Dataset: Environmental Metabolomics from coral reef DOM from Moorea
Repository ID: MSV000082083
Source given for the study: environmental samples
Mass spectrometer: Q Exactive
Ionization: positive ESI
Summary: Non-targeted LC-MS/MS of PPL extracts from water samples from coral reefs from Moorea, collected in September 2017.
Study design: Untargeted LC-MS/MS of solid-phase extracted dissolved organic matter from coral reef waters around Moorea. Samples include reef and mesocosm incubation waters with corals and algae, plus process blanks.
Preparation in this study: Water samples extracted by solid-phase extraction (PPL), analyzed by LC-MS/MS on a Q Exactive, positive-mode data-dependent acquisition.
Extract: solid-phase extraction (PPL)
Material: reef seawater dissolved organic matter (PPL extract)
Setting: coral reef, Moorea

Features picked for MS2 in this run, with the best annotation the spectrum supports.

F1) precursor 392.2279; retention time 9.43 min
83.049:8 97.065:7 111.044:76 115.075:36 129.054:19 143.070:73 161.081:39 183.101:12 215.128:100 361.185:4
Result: Likely formula C18H30O8 ([M+NH4]+, ion C18H34NO8+). Confidence 1.00.
Possible structures for C18H30O8 [M+NH4]+ (probability): COC(=O)CCCCC(=O)OCCCCOC(=O)CCCCC(=O)OC: 0.27; something else: 0.73
Assigned peaks: m/z 83.049 C5H7O+; m/z 97.065 C6H9O+; m/z 111.044 C6H7O2+; m/z 115.075 C6H11O2+; m/z 129.054 C6H9O3+; m/z 143.070 C7H11O3+; m/z 161.081 C7H13O4+; m/z 183.101 C10H15O3+; m/z 215.128 C11H19O4+; m/z 361.185 C17H29O8+

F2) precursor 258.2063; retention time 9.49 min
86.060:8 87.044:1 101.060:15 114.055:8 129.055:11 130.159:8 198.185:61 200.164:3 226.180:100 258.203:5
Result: Likely formula C14H27NO3 ([M+H]+, ion C14H28NO3+). Class: Fatty Acyls. Confidence 0.99.
Possible structures for C14H27NO3 [M+H]+ (probability): CCCCN(CCCC)C(=O)CCCC(=O)OC (in silico): 0.19; something else: 0.81
Assigned peaks: m/z 86.060 C4H8NO+; m/z 101.060 C5H9O2+; m/z 114.055 C5H8NO2+; m/z 129.055 C6H9O3+; m/z 130.159 C8H20N+; m/z 198.185 C12H24NO+; m/z 226.180 C13H24NO2+

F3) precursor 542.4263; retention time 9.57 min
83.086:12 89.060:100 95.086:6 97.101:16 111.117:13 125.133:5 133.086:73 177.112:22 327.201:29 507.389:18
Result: Likely formula C27H56O9 ([M+NH4]+, ion C27H60NO9+). Confidence 0.98.
Assigned peaks: m/z 83.086 C6H11+; m/z 89.060 C4H9O2+; m/z 95.086 C7H11+; m/z 97.101 C7H13+; m/z 111.117 C8H15+; m/z 125.133 C9H17+; m/z 133.086 C6H13O3+; m/z 177.112 C8H17O4+; m/z 327.201 C14H31O8+; m/z 507.389 C27H55O8+

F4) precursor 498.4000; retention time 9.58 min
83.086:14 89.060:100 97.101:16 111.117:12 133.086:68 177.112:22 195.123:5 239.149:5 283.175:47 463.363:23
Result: Likely formula C25H52O8 ([M+NH4]+, ion C25H56NO8+). Confidence 0.97.
Assigned peaks: m/z 83.086 C6H11+; m/z 89.060 C4H9O2+; m/z 97.101 C7H13+; m/z 111.117 C8H15+; m/z 133.086 C6H13O3+; m/z 177.112 C8H17O4+; m/z 195.123 C8H19O5+; m/z 239.149 C10H23O6+; m/z 283.175 C12H27O7+; m/z 463.363 C25H51O7+

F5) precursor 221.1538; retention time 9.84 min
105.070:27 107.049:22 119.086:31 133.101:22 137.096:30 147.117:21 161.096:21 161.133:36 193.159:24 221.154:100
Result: Composition C14H21O2+; not identified further. Confidence 1.00.
Assigned peaks: m/z 105.070 C8H9+; m/z 107.049 C7H7O+; m/z 119.086 C9H11+; m/z 133.101 C10H13+; m/z 137.096 C9H13O+; m/z 147.117 C11H15+; m/z 161.096 C11H13O+; m/z 161.133 C12H17+; m/z 193.159 C13H21O+; m/z 221.154 C14H21O2+ (precursor)

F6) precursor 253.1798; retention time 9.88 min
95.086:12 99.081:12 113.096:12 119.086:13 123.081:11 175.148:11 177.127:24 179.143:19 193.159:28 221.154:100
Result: Likely formula C15H24O3 ([M+H]+, ion C15H25O3+). Confidence 0.72.
Assigned peaks: m/z 95.086 C7H11+; m/z 99.081 C6H11O+; m/z 113.096 C7H13O+; m/z 119.086 C9H11+; m/z 123.081 C8H11O+; m/z 175.148 C13H19+; m/z 177.127 C12H17O+; m/z 179.143 C12H19O+; m/z 193.159 C13H21O+; m/z 221.154 C14H21O2+

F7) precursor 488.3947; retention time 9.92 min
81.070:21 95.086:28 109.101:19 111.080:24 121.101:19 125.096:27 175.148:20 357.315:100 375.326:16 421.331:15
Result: Composition C27H54NO6+; not identified further. Confidence 0.99.
Assigned peaks: m/z 81.070 C6H9+; m/z 95.086 C7H11+; m/z 109.101 C8H13+; m/z 111.080 C7H11O+; m/z 121.101 C9H13+; m/z 125.096 C8H13O+; m/z 175.148 C13H19+; m/z 357.315 C25H41O+; m/z 375.326 C25H43O2+; m/z 421.331 C26H45O4+

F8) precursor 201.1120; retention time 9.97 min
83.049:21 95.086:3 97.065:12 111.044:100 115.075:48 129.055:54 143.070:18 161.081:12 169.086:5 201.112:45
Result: Composition C10H17O4+; not identified further. Confidence 1.00.
Assigned peaks: m/z 83.049 C5H7O+; m/z 97.065 C6H9O+; m/z 111.044 C6H7O2+; m/z 115.075 C6H11O2+; m/z 129.055 C6H9O3+; m/z 143.070 C7H11O3+; m/z 161.081 C7H13O4+; m/z 169.086 C9H13O3+; m/z 201.112 C10H17O4+ (precursor)

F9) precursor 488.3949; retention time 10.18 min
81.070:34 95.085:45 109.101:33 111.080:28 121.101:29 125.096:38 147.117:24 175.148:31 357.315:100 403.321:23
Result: Composition C27H54NO6+; not identified further. Confidence 0.99.
Assigned peaks: m/z 81.070 C6H9+; m/z 95.085 C7H11+; m/z 109.101 C8H13+; m/z 111.080 C7H11O+; m/z 121.101 C9H13+; m/z 125.096 C8H13O+; m/z 147.117 C11H15+; m/z 175.148 C13H19+; m/z 357.315 C25H41O+; m/z 403.321 C26H43O3+

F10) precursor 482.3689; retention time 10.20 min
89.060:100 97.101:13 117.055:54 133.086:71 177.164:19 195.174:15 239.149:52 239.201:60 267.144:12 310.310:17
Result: Likely formula C24H48O8 ([M+NH4]+, ion C24H52NO8+). Confidence 1.00.
Assigned peaks: m/z 89.060 C4H9O2+; m/z 97.101 C7H13+; m/z 117.055 C5H9O3+; m/z 133.086 C6H13O3+; m/z 177.164 C13H21+; m/z 195.174 C13H23O+; m/z 239.149 C10H23O6+; m/z 239.201 C15H27O2+; m/z 267.144 C11H23O7+

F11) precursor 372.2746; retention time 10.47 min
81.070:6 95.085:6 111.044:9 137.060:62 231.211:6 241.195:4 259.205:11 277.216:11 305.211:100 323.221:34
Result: Composition C20H38NO5+; not identified further. Confidence 0.99.
Assigned peaks: m/z 81.070 C6H9+; m/z 95.085 C7H11+; m/z 111.044 C6H7O2+; m/z 137.060 C8H9O2+; m/z 231.211 C17H27+; m/z 241.195 C18H25+; m/z 259.205 C18H27O+; m/z 277.216 C18H29O2+; m/z 305.211 C19H29O3+; m/z 323.221 C19H31O4+

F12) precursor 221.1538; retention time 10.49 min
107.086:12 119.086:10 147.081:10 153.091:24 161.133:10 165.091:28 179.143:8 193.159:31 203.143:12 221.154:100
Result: Composition C14H21O2+; not identified further. Confidence 1.00.
Assigned peaks: m/z 107.086 C8H11+; m/z 119.086 C9H11+; m/z 147.081 C10H11O+; m/z 153.091 C9H13O2+; m/z 161.133 C12H17+; m/z 165.091 C10H13O2+; m/z 179.143 C12H19O+; m/z 193.159 C13H21O+; m/z 203.143 C14H19O+; m/z 221.154 C14H21O2+ (precursor)

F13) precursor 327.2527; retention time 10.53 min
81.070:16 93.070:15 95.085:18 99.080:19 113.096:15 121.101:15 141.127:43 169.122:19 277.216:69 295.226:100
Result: Likely formula C19H34O4 ([M+H]+, ion C19H35O4+). Confidence 0.96.
Possible structures for C19H34O4 [M+H]+ (probability): methyl 9,12-dioxooctadecanoate, CCCCCCC(=O)CCC(=O)CCCCCCCC(=O)OC: 0.22; methyl 8,11-dioxooctadecanoate, CCCCCCCC(=O)CCC(=O)CCCCCCC(=O)OC: 0.03; something else: 0.75
Assigned peaks: m/z 81.070 C6H9+; m/z 93.070 C7H9+; m/z 95.085 C7H11+; m/z 99.080 C6H11O+; m/z 113.096 C7H13O+; m/z 121.101 C9H13+; m/z 141.127 C9H17O+; m/z 169.122 C10H17O2+; m/z 277.216 C18H29O2+; m/z 295.226 C18H31O3+

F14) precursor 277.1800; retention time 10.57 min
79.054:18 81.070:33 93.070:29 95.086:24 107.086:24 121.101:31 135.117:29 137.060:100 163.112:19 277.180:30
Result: Composition C17H25O3+; not identified further. Confidence 0.99.
Assigned peaks: m/z 79.054 C6H7+; m/z 81.070 C6H9+; m/z 93.070 C7H9+; m/z 95.086 C7H11+; m/z 107.086 C8H11+; m/z 121.101 C9H13+; m/z 135.117 C10H15+; m/z 137.060 C8H9O2+; m/z 163.112 C11H15O+; m/z 277.180 C17H25O3+ (precursor)

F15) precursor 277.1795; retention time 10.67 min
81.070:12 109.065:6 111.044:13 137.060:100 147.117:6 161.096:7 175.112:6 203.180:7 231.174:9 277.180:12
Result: Composition C17H25O3+; not identified further. Confidence 1.00.
Assigned peaks: m/z 81.070 C6H9+; m/z 109.065 C7H9O+; m/z 111.044 C6H7O2+; m/z 137.060 C8H9O2+; m/z 147.117 C11H15+; m/z 161.096 C11H13O+; m/z 175.112 C12H15O+; m/z 203.180 C15H23+; m/z 231.174 C16H23O+; m/z 277.180 C17H25O3+ (precursor)

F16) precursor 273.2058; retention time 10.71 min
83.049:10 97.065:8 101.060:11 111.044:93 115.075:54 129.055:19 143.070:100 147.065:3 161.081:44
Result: Likely formula C15H28O4 ([M+H]+, ion C15H29O4+). Confidence 0.99.
Assigned peaks: m/z 83.049 C5H7O+; m/z 97.065 C6H9O+; m/z 101.060 C5H9O2+; m/z 111.044 C6H7O2+; m/z 115.075 C6H11O2+; m/z 129.055 C6H9O3+; m/z 143.070 C7H11O3+; m/z 161.081 C7H13O4+

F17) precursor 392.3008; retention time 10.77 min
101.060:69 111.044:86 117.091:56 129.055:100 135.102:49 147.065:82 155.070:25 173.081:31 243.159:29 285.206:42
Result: Likely formula C20H38O6 ([M+NH4]+, ion C20H42NO6+). Confidence 0.99.
Assigned peaks: m/z 101.060 C5H9O2+; m/z 111.044 C6H7O2+; m/z 117.091 C6H13O2+; m/z 129.055 C6H9O3+; m/z 135.102 C6H15O3+; m/z 147.065 C6H11O4+; m/z 155.070 C8H11O3+; m/z 173.081 C8H13O4+

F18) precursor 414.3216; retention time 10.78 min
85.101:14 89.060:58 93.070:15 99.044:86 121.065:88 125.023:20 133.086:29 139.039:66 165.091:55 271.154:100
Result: Composition C23H44NO5+; not identified further. Confidence 1.00.
Assigned peaks: m/z 85.101 C6H13+; m/z 93.070 C7H9+; m/z 99.044 C5H7O2+; m/z 121.065 C8H9O+; m/z 125.023 C6H5O3+; m/z 139.039 C7H7O3+; m/z 165.091 C10H13O2+; m/z 271.154 C14H23O5+

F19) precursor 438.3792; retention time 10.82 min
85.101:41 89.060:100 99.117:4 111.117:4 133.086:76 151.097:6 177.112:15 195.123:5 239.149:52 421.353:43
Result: Likely formula C23H48O6 ([M+NH4]+, ion C23H52NO6+). Class: Organooxygen compounds. Confidence 0.99.
Possible structures for C23H48O6 [M+NH4]+ (probability): 2-[2-[2-[2-(2-tridecoxyethoxy)ethoxy]ethoxy]ethoxy]ethanol, CCCCCCCCCCCCCOCCOCCOCCOCCOCCO: 0.30; something else: 0.70
Assigned peaks: m/z 85.101 C6H13+; m/z 99.117 C7H15+; m/z 111.117 C8H15+; m/z 151.097 C6H15O4+; m/z 195.123 C8H19O5+; m/z 239.149 C10H23O6+; m/z 421.353 C23H49O6+

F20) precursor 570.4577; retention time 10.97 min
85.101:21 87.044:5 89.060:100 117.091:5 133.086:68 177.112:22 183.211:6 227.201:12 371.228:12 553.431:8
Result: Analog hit: Polidocanol | CCCCCCCCCCCCOCCOCCOCCOCCOCCOCCOCCOCCOCCO | [M+NH4]+ | delta -30.0106 | -CH2O. So [M+NH4]+ of C29H60O9. The link is tentative.
Assigned peaks: m/z 85.101 C6H13+; m/z 87.044 C4H7O2+; m/z 89.060 C4H9O2+; m/z 117.091 C6H13O2+; m/z 133.086 C6H13O3+; m/z 177.112 C8H17O4+; m/z 183.211 C13H27+; m/z 371.228 C16H35O9+; m/z 553.431 C29H61O9+

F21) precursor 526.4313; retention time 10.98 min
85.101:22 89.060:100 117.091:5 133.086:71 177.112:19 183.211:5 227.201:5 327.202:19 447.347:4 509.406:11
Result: Likely formula C27H56O8 ([M+NH4]+, ion C27H60NO8+). Class: Organooxygen compounds. Confidence 0.96.
Possible structures for C27H56O8 [M+NH4]+ (probability): CCCCCCCCCCCCCOCCOCCOCCOCCOCCOCCOCCO: 0.19; CCCCCCCCCCCC(C)OCCOCCOCCOCCOCCOCCOCCO (in silico): 0.10; something else: 0.71
Assigned peaks: m/z 85.101 C6H13+; m/z 117.091 C6H13O2+; m/z 183.211 C13H27+; m/z 227.201 C14H27O2+; m/z 327.202 C14H31O8+; m/z 509.406 C27H57O8+

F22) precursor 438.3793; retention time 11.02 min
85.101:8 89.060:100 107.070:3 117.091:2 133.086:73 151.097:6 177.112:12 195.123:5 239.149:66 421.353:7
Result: Likely formula C23H48O6 ([M+NH4]+, ion C23H52NO6+). Confidence 0.98.
Possible structures for C23H48O6 [M+NH4]+ (probability): 2-[2-[2-[2-(2-tridecoxyethoxy)ethoxy]ethoxy]ethoxy]ethanol, CCCCCCCCCCCCCOCCOCCOCCOCCOCCO: 0.30; something else: 0.70
Assigned peaks: m/z 85.101 C6H13+; m/z 151.097 C6H15O4+; m/z 195.123 C8H19O5+; m/z 239.149 C10H23O6+; m/z 421.353 C23H49O6+

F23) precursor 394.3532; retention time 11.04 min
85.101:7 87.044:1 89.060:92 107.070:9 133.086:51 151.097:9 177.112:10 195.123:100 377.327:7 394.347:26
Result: Likely formula C21H44O5 ([M+NH4]+, ion C21H48NO5+). Confidence 0.98.
Possible structures for C21H44O5 [M+NH4]+ (probability): 2-[2-[2-(2-tridecoxyethoxy)ethoxy]ethoxy]ethanol, CCCCCCCCCCCCCOCCOCCOCCOCCO: 0.13; 2-[2-[2-(2-tridecan-7-yloxyethoxy)ethoxy]ethoxy]ethanol, CCCCCCC(CCCCCC)OCCOCCOCCOCCO: 0.06; CCCCCCCCCCCC(C)OCCOCCOCCOCCO (in silico): 0.04; something else: 0.77
Assigned peaks: m/z 85.101 C6H13+; m/z 107.070 C4H11O3+; m/z 151.097 C6H15O4+; m/z 195.123 C8H19O5+; m/z 377.327 C21H45O5+

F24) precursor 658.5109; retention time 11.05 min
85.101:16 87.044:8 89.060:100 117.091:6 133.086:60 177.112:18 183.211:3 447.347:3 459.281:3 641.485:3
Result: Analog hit: Polidocanol | CCCCCCCCCCCCOCCOCCOCCOCCOCCOCCOCCOCCOCCO | [M+NH4]+ | delta +58.0419 | +C3H6O. So [M+NH4]+ of C33H68O11. The formula is firmer than the structure.
Assigned peaks: m/z 85.101 C6H13+; m/z 87.044 C4H7O2+; m/z 89.060 C4H9O2+; m/z 117.091 C6H13O2+; m/z 133.086 C6H13O3+; m/z 177.112 C8H17O4+; m/z 641.485 C33H69O11+

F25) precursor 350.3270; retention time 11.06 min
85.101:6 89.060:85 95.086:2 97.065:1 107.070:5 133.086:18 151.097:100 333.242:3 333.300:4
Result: Likely formula C19H40O4 ([M+NH4]+, ion C19H44NO4+). Confidence 0.94.
Possible structures for C19H40O4 [M+NH4]+ (probability): 2-[2-(2-tridecoxyethoxy)ethoxy]ethanol, CCCCCCCCCCCCCOCCOCCOCCO: 0.50; 2-[2-(2-tridecan-2-yloxyethoxy)ethoxy]ethanol, CCCCCCCCCCCC(C)OCCOCCOCCO: 0.09; something else: 0.41
Assigned peaks: m/z 85.101 C6H13+; m/z 107.070 C4H11O3+; m/z 151.097 C6H15O4+

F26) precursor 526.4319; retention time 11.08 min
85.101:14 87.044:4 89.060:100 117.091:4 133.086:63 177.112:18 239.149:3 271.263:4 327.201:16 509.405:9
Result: Likely formula C27H56O8 ([M+NH4]+, ion C27H60NO8+). Confidence 0.97.
Possible structures for C27H56O8 [M+NH4]+ (probability): CCCCCCCCCCCCCOCCOCCOCCOCCOCCOCCOCCO: 0.19; CCCCCCCCCCCC(C)OCCOCCOCCOCCOCCOCCOCCO (in silico): 0.10; something else: 0.71
Assigned peaks: m/z 85.101 C6H13+; m/z 327.201 C14H31O8+; m/z 509.405 C27H57O8+

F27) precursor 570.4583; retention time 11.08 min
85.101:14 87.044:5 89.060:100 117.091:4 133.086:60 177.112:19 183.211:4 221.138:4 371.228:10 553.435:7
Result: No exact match. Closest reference: Polidocanol, CCCCCCCCCCCCOCCOCCOCCOCCOCCOCCOCCOCCOCCO ([M+NH4]+ 600.4681), shifted by -30.0106 (-CH2O). That gives C29H60O9 ([M+NH4]+). The formula is firmer than the structure.
Assigned peaks: m/z 85.101 C6H13+; m/z 87.044 C4H7O2+; m/z 89.060 C4H9O2+; m/z 117.091 C6H13O2+; m/z 133.086 C6H13O3+; m/z 177.112 C8H17O4+; m/z 183.211 C13H27+; m/z 221.138 C10H21O5+; m/z 371.228 C16H35O9+

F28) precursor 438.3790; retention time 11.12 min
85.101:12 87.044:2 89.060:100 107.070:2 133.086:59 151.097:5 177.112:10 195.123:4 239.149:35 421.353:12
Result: Likely formula C23H48O6 ([M+NH4]+, ion C23H52NO6+). Class: Organooxygen compounds. Confidence 0.99.
Possible structures for C23H48O6 [M+NH4]+ (probability): 2-[2-[2-[2-(2-tridecoxyethoxy)ethoxy]ethoxy]ethoxy]ethanol, CCCCCCCCCCCCCOCCOCCOCCOCCOCCO: 0.30; something else: 0.70
Assigned peaks: m/z 85.101 C6H13+; m/z 151.097 C6H15O4+; m/z 195.123 C8H19O5+; m/z 239.149 C10H23O6+; m/z 421.353 C23H49O6+

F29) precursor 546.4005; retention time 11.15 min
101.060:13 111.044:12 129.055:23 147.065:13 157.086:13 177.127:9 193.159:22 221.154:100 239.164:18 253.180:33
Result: Likely formula C29H52O8 ([M+NH4]+, ion C29H56NO8+). Confidence 0.94.
Assigned peaks: m/z 101.060 C5H9O2+; m/z 111.044 C6H7O2+; m/z 129.055 C6H9O3+; m/z 147.065 C6H11O4+; m/z 157.086 C8H13O3+; m/z 177.127 C12H17O+; m/z 193.159 C13H21O+; m/z 221.154 C14H21O2+; m/z 239.164 C14H23O3+; m/z 253.180 C15H25O3+

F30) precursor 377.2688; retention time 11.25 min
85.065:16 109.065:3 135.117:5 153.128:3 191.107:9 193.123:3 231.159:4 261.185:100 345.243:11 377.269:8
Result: Composition C23H37O4+; not identified further. Confidence 0.99.
Assigned peaks: m/z 85.065 C5H9O+; m/z 135.117 C10H15+; m/z 191.107 C12H15O2+; m/z 231.159 C12H23O4+; m/z 261.185 C17H25O2+; m/z 345.243 C22H33O3+; m/z 377.269 C23H37O4+ (precursor)

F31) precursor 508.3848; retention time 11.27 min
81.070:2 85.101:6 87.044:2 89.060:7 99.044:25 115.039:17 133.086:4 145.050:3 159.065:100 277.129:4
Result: Likely formula C26H50O8 ([M+NH4]+, ion C26H54NO8+). Confidence 0.99.
Possible structures for C26H50O8 [M+NH4]+ (probability): CCCCCCCCCCCCCOCCOCCOCCOCCOC(=O)CCC(=O)OC (in silico): 0.19; something else: 0.81
Assigned peaks: m/z 85.101 C6H13+; m/z 89.060 C4H9O2+; m/z 99.044 C5H7O2+; m/z 115.039 C5H7O3+; m/z 133.086 C6H13O3+; m/z 159.065 C7H11O4+

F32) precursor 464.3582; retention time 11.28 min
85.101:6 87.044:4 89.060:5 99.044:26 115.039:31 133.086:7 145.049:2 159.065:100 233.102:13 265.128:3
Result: Likely formula C24H46O7 ([M+NH4]+, ion C24H50NO7+). Confidence 0.77.
Assigned peaks: m/z 85.101 C6H13+; m/z 99.044 C5H7O2+; m/z 115.039 C5H7O3+; m/z 159.065 C7H11O4+; m/z 233.102 C10H17O6+

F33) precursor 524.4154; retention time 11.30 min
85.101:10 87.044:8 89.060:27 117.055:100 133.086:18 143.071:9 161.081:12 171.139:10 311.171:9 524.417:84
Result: Likely formula C27H54O8 ([M+NH4]+, ion C27H58NO8+). Confidence 0.93.
Possible structures for C27H54O8 [M+NH4]+ (probability): CCCCCCCCCCCCCCOCCOCCOCCOCCOCCOCC(=O)OC (in silico): 0.21; something else: 0.79
Assigned peaks: m/z 85.101 C6H13+; m/z 87.044 C4H7O2+; m/z 117.055 C5H9O3+; m/z 143.071 C7H11O3+; m/z 161.081 C7H13O4+; m/z 171.139 C10H19O2+; m/z 524.417 C27H58NO8+ (precursor)

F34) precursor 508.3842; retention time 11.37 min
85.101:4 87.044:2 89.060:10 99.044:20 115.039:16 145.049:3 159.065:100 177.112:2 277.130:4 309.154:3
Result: Likely formula C26H50O8 ([M+NH4]+, ion C26H54NO8+). Confidence 0.99.
Possible structures for C26H50O8 [M+NH4]+ (probability): CCCCCCCCCCCCCOCCOCCOCCOCCOC(=O)CCC(=O)OC (in silico): 0.19; something else: 0.81
Assigned peaks: m/z 89.060 C4H9O2+; m/z 99.044 C5H7O2+; m/z 115.039 C5H7O3+; m/z 159.065 C7H11O4+

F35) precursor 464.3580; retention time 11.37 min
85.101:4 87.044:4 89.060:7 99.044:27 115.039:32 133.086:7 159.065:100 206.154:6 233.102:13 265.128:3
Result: Likely formula C24H46O7 ([M+NH4]+, ion C24H50NO7+). Confidence 0.77.
Assigned peaks: m/z 85.101 C6H13+; m/z 87.044 C4H7O2+; m/z 99.044 C5H7O2+; m/z 115.039 C5H7O3+; m/z 159.065 C7H11O4+; m/z 206.154 C13H20NO+; m/z 233.102 C10H17O6+

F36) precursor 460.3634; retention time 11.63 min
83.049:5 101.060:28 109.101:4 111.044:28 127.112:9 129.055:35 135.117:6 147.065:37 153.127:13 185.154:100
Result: Composition C25H50NO6+; not identified further. Confidence 0.97.
Assigned peaks: m/z 83.049 C5H7O+; m/z 101.060 C5H9O2+; m/z 111.044 C6H7O2+; m/z 127.112 C8H15O+; m/z 129.055 C6H9O3+; m/z 135.117 C10H15+; m/z 147.065 C6H11O4+; m/z 153.127 C10H17O+; m/z 185.154 C11H21O2+

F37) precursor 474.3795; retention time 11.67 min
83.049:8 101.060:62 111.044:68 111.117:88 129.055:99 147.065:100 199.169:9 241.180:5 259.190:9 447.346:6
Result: Best ion formula, uncertain: C26H52NO6+. Confidence 0.83.
Assigned peaks: m/z 83.049 C5H7O+; m/z 101.060 C5H9O2+; m/z 111.044 C6H7O2+; m/z 111.117 C8H15+; m/z 129.055 C6H9O3+; m/z 147.065 C6H11O4+; m/z 199.169 C12H23O2+; m/z 241.180 C14H25O3+; m/z 259.190 C14H27O4+

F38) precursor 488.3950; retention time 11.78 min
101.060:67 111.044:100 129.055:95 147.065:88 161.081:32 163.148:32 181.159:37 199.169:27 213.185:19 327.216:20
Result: Likely formula C27H50O6 ([M+NH4]+, ion C27H54NO6+). Confidence 0.91.
Assigned peaks: m/z 101.060 C5H9O2+; m/z 111.044 C6H7O2+; m/z 129.055 C6H9O3+; m/z 147.065 C6H11O4+; m/z 161.081 C7H13O4+; m/z 163.148 C12H19+; m/z 181.159 C12H21O+; m/z 199.169 C12H23O2+; m/z 213.185 C13H25O2+
